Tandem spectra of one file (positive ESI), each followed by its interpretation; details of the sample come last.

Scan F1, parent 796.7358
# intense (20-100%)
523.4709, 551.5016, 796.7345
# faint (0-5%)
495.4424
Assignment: triacylglycerol; TG 46:0; C49H94O6; [M+NH4]+. Observed at 12.2 min.
Peak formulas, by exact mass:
523.4709 C33H63O4+
551.5016 C35H67O4+
796.7345 C49H98NO6+ (precursor)

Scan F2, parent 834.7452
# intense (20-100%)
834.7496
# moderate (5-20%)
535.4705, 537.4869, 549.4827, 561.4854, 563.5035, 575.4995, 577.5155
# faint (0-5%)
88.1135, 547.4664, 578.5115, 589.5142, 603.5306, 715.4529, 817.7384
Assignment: Likely formula C52H96O6 ([M+NH4]+, ion C52H100NO6+). Likely class: Glycerolipids. (p = 1.00). Observed at 16.5 min.
Peak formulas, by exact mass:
535.4705 C34H63O4+
537.4869 C34H65O4+
561.4854 C36H65O4+
563.5035 C36H67O4+
575.4995 C37H67O4+
577.5155 C37H69O4+
578.5115 C36H68NO4+
603.5306 C39H71O4+
834.7496 C52H100NO6+ (precursor)

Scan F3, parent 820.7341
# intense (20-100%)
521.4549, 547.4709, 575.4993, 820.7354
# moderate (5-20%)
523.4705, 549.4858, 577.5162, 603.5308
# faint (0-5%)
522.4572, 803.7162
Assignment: Lipid: TG 48:2 (C51H94O6, [M+NH4]+). Observed at 12.1 min.
Peak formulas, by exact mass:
521.4549 C33H61O4+
523.4705 C33H63O4+
547.4709 C35H63O4+
549.4858 C35H65O4+
577.5162 C37H69O4+
603.5308 C39H71O4+
803.7162 C51H95O6+
820.7354 C51H98NO6+ (precursor)

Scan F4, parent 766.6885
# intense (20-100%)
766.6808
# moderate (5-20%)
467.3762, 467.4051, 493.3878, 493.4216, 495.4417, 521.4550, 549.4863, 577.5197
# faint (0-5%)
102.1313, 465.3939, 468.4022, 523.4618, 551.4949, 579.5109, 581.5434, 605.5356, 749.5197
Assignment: triacylglycerol; TG 44:1; C47H88O6; [M+NH4]+. Sum composition; the individual chains are not resolved. Observed at 14.9 min.
Peak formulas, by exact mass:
465.3939 C29H53O4+
467.3762 C28H51O5+
468.4022 C28H54NO4+
495.4417 C31H59O4+
521.4550 C33H61O4+
549.4863 C35H65O4+
577.5197 C37H69O4+

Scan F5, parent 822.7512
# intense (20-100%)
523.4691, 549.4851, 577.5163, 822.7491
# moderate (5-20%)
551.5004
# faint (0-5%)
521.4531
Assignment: Level 3: TG 48:1 | C51H96O6 | [M+NH4]+. Observed at 12.0 min.
Peak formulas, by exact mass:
521.4531 C33H61O4+
523.4691 C33H63O4+
549.4851 C35H65O4+
551.5004 C35H67O4+
577.5163 C37H69O4+
822.7491 C51H100NO6+ (precursor)

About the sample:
Organism: Homo sapiens
Dose: 1 uM
Material: white adipose tissue
Time: 7 days
Method: positive ion mode
Dataset: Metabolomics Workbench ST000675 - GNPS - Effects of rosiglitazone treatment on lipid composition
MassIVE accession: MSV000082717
